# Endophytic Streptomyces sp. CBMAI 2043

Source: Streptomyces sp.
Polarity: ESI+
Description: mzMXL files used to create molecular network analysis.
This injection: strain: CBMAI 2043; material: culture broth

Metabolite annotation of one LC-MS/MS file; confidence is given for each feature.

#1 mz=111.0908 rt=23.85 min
mz[53.019]=683
mz[54.033]=541 C3H4N+ (loss of C3H7N)
mz[55.055]=978 C4H7+ (loss of C2H4N2)
mz[68.050]=1499 C4H6N+ (loss of C2H5N)
mz[70.065]=6113 C4H8N+ (loss of C2H3N)
mz[71.060]=949 C3H7N2+ (loss of C3H4)
mz[79.041]=588
mz[97.102]=561
mz[111.092]=10000 precursor
Interpretation: Composition C6H11N2+; not identified further.

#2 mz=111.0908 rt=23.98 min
mz[55.016]=474
mz[55.054]=1608 C4H7+ (loss of C2H4N2)
mz[56.049]=696 C3H6N+ (loss of C3H5N)
mz[69.070]=1014 C5H9+ (loss of CH2N2)
mz[70.065]=10000 C4H8N+ (loss of C2H3N)
mz[72.081]=409 C4H10N+ (loss of C2HN)
mz[111.091]=6812 precursor
Interpretation: Composition C6H11N2+; not identified further.

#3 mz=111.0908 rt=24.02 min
mz[55.054]=950 C4H7+ (loss of C2H4N2)
mz[69.070]=474 C5H9+ (loss of CH2N2)
mz[70.065]=7461 C4H8N+ (loss of C2H3N)
mz[71.060]=185
mz[71.069]=406
mz[89.933]=310
mz[111.091]=10000 precursor
Interpretation: Composition C6H11N2+; not identified further.

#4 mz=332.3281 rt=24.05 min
mz[58.065]=797 C3H8N+
mz[91.055]=594 C7H7+
mz[119.086]=10000 C9H11+
mz[120.089]=1027
mz[212.238]=1005 C14H30N+ (loss of C9H12)
mz[213.241]=321
mz[214.252]=276
mz[240.271]=270
mz[332.332]=787 precursor
Interpretation: Composition C23H42N+; not identified further.

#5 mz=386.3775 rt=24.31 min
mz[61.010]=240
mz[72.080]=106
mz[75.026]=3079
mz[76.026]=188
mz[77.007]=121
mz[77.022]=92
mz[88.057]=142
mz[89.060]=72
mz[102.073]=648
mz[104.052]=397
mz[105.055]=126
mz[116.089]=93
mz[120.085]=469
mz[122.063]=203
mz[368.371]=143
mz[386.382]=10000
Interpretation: Unknown.

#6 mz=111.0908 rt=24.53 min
mz[53.039]=1161 C4H5+ (loss of C2H6N2)
mz[55.054]=1149 C4H7+ (loss of C2H4N2)
mz[70.065]=8379 C4H8N+ (loss of C2H3N)
mz[74.097]=777
mz[93.044]=638
mz[97.099]=785
mz[103.946]=366
mz[111.092]=10000 precursor
Interpretation: Composition C6H11N2+; not identified further.

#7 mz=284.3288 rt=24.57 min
mz[55.054]=58 C4H7+
mz[57.070]=304 C4H9+
mz[58.065]=159 C3H8N+
mz[60.081]=1230 C3H10N+
mz[61.084]=70
mz[71.086]=204 C5H11+
mz[85.100]=85 C6H13+ (loss of C13H29N)
mz[284.332]=10000 precursor
Interpretation: Likely formula C19H42N ([M]+, ion C19H42N+).
Ranked candidates for C19H42N [M]+: cetrimonium, CCCCCCCCCCCCCCCC[N+](C)(C)C (18%) | other (82%)

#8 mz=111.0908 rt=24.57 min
mz[53.037]=430
mz[55.054]=584 C4H7+ (loss of C2H4N2)
mz[57.068]=305
mz[69.070]=1520 C5H9+ (loss of CH2N2)
mz[70.065]=10000 C4H8N+ (loss of C2H3N)
mz[71.069]=1735
mz[74.096]=820
mz[84.079]=230
mz[111.092]=6514 precursor
Interpretation: Composition C6H11N2+; not identified further.

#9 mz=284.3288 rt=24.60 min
mz[57.069]=287 C4H9+
mz[58.065]=153 C3H8N+
mz[60.081]=1077 C3H10N+
mz[71.085]=110 C5H11+
mz[85.101]=84 C6H13+ (loss of C13H29N)
mz[284.332]=10000 precursor
Interpretation: Likely formula C19H42N ([M]+, ion C19H42N+).
Ranked candidates for C19H42N [M]+: cetrimonium, CCCCCCCCCCCCCCCC[N+](C)(C)C (18%) | other (82%)

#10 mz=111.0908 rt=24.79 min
mz[53.039]=860 C4H5+ (loss of C2H6N2)
mz[55.053]=2209 C4H7+ (loss of C2H4N2)
mz[67.054]=533 C5H7+ (loss of CH4N2)
mz[70.065]=7471 C4H8N+ (loss of C2H3N)
mz[71.069]=1404
mz[72.028]=760
mz[84.079]=428
mz[86.004]=333
mz[97.102]=720
mz[111.092]=10000 precursor
Interpretation: Composition C6H11N2+; not identified further.

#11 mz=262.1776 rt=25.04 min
mz[57.069]=480 C4H9+
mz[58.066]=356 C3H8N+
mz[67.054]=268 C5H7+ (loss of C11H17NO2)
mz[71.049]=228 C4H7O+ (loss of C12H17NO)
mz[97.065]=175 C6H9O+ (loss of C10H15NO)
mz[107.049]=199 C7H7O+ (loss of C9H17NO)
mz[153.124]=161
mz[167.995]=171
mz[189.090]=1282 C12H13O2+ (loss of C4H11N)
mz[208.920]=157
mz[219.125]=453 C13H17NO2+•
mz[223.206]=963
mz[225.151]=236 C16H19N+•
mz[231.135]=162
mz[232.129]=203
mz[233.142]=257 C14H19NO2+•
mz[245.158]=501
mz[262.180]=10000 precursor
Interpretation: Composition C16H24NO2+; not identified further.

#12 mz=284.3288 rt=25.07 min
mz[57.070]=248 C4H9+
mz[58.066]=110 C3H8N+
mz[59.049]=76
mz[60.081]=1334 C3H10N+
mz[62.982]=53
mz[71.086]=205 C5H11+
mz[85.100]=96
mz[139.073]=54
mz[157.082]=58
mz[169.963]=54
mz[216.138]=73
mz[284.332]=10000 precursor
Interpretation: Likely formula C19H42N ([M]+, ion C19H42N+).
Ranked candidates for C19H42N [M]+: cetrimonium, CCCCCCCCCCCCCCCC[N+](C)(C)C (17%) | other (83%)

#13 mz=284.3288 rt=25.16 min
mz[57.070]=427 C4H9+
mz[58.065]=93 C3H8N+
mz[60.081]=1420 C3H10N+
mz[61.084]=202
mz[62.060]=80
mz[71.085]=193 C5H11+
mz[85.100]=131
mz[90.978]=73
mz[109.102]=57
mz[171.118]=50
mz[205.935]=60
mz[229.106]=55
mz[284.332]=10000 precursor
Interpretation: Likely formula C19H42N ([M]+, ion C19H42N+). Likely class: Organonitrogen compounds.
Ranked candidates for C19H42N [M]+: cetrimonium, CCCCCCCCCCCCCCCC[N+](C)(C)C (17%) | other (83%)

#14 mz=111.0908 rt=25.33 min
mz[55.054]=975 C4H7+ (loss of C2H4N2)
mz[65.036]=360
mz[67.053]=227
mz[69.070]=425 C5H9+ (loss of CH2N2)
mz[70.065]=10000 C4H8N+ (loss of C2H3N)
mz[71.067]=496
mz[72.080]=872 C4H10N+ (loss of C2HN)
mz[111.092]=5386 precursor
Interpretation: Composition C6H11N2+; not identified further.

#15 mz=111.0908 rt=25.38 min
mz[53.039]=559 C4H5+ (loss of C2H6N2)
mz[55.054]=508 C4H7+ (loss of C2H4N2)
mz[70.065]=9399 C4H8N+ (loss of C2H3N)
mz[71.060]=651 C3H7N2+ (loss of C3H4)
mz[72.078]=427
mz[111.092]=10000 precursor
Interpretation: Composition C6H11N2+; not identified further.

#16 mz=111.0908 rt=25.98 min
mz[54.033]=609 C3H4N+ (loss of C3H7N)
mz[55.054]=308 C4H7+ (loss of C2H4N2)
mz[69.072]=210
mz[70.065]=3147 C4H8N+ (loss of C2H3N)
mz[71.068]=436
mz[77.038]=898
mz[111.092]=10000 precursor
Interpretation: Composition C6H11N2+; not identified further.

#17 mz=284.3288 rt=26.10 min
mz[57.070]=619 C4H9+
mz[58.064]=196 C3H8N+
mz[58.072]=170
mz[60.038]=84
mz[60.081]=1172 C3H10N+
mz[61.076]=67
mz[85.103]=377
mz[87.099]=80
mz[95.085]=85
mz[110.104]=87
mz[121.064]=90
mz[137.107]=101
mz[195.126]=236
mz[203.020]=181
mz[213.163]=222
mz[241.153]=115
mz[282.755]=81
mz[284.332]=10000 precursor
Interpretation: Composition C19H42N+; not identified further. Likely class: Organonitrogen compounds.

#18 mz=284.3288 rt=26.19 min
mz[57.034]=194
mz[57.069]=512 C4H9+
mz[58.064]=129 C3H8N+
mz[60.081]=1853 C3H10N+
mz[71.086]=133 C5H11+
mz[72.087]=105
mz[76.076]=127
mz[83.049]=121
mz[99.080]=277
mz[139.073]=121
mz[191.182]=108
mz[197.115]=165
mz[202.037]=213
mz[239.025]=100
mz[245.076]=99
mz[247.088]=163
mz[269.113]=201
mz[284.331]=10000 precursor
Interpretation: Composition C19H42N+; not identified further. Likely class: Organonitrogen compounds.

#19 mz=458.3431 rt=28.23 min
mz[57.070]=2910 C4H9+
mz[71.086]=3127 C5H11+
mz[85.064]=626 C5H9O+
mz[85.102]=1809 C6H13+
mz[89.060]=10000
mz[121.064]=4153 C8H9O+
mz[133.086]=5952
mz[134.091]=1265
mz[149.045]=822 C5H9O5+
mz[165.092]=4153 C10H13O2+
mz[177.112]=722
mz[209.119]=2686 C15H15N+•
mz[221.213]=648
mz[247.207]=1060 C17H27O+
mz[291.232]=1201
mz[292.232]=876
mz[315.180]=3093 C16H27O6+ (loss of C9H21N)
mz[367.138]=691
Interpretation: Composition C25H48NO6+; not identified further. Likely class: Benzene and substituted derivatives.

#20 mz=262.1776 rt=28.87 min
mz[57.070]=701 C4H9+
mz[58.064]=529 C3H8N+
mz[69.032]=394
mz[69.070]=157 C5H9+ (loss of C11H15NO2)
mz[91.055]=159 C7H7+ (loss of C9H17NO2)
mz[107.085]=198 C8H11+ (loss of C8H13NO2)
mz[129.127]=332 C8H17O+ (loss of C8H7NO)
mz[151.107]=168
mz[189.091]=856 C12H13O2+ (loss of C4H11N)
mz[190.098]=385
mz[206.926]=217
mz[215.105]=487
mz[219.126]=396 C13H17NO2+•
mz[223.207]=307
mz[224.209]=164
mz[232.136]=467
mz[245.157]=244
mz[262.181]=10000 precursor
Interpretation: Composition C16H24NO2+; not identified further.

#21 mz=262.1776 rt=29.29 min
mz[57.069]=1591 C4H9+
mz[58.064]=168 C3H8N+
mz[69.070]=398 C5H9+ (loss of C11H15NO2)
mz[83.084]=273
mz[94.074]=211
mz[111.079]=395
mz[135.116]=245 C10H15+ (loss of C6H9NO2)
mz[153.128]=192 C10H17O+ (loss of C6H7NO)
mz[189.091]=635 C12H13O2+ (loss of C4H11N)
mz[219.126]=641 C13H17NO2+•
mz[220.128]=190
mz[221.948]=224
mz[223.207]=370
mz[224.210]=479
mz[232.130]=169
mz[245.150]=176
mz[247.157]=339 C15H21NO2+•
mz[262.181]=10000 precursor
Interpretation: Composition C16H24NO2+; not identified further.

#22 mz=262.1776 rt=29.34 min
mz[57.070]=944 C4H9+
mz[58.065]=303 C3H8N+
mz[69.033]=193 C4H5O+ (loss of C12H19NO)
mz[69.070]=388 C5H9+ (loss of C11H15NO2)
mz[111.081]=183 C7H11O+ (loss of C9H13NO)
mz[125.098]=206
mz[136.117]=153
mz[151.110]=194
mz[165.125]=187
mz[176.107]=311 C11H14NO+ (loss of C5H10O)
mz[178.121]=140
mz[189.090]=618 C12H13O2+ (loss of C4H11N)
mz[204.104]=179
mz[215.106]=257
mz[219.126]=616 C13H17NO2+•
mz[223.209]=458
mz[225.151]=152 C16H19N+•
mz[262.181]=10000 precursor
Interpretation: Composition C16H24NO2+; not identified further.
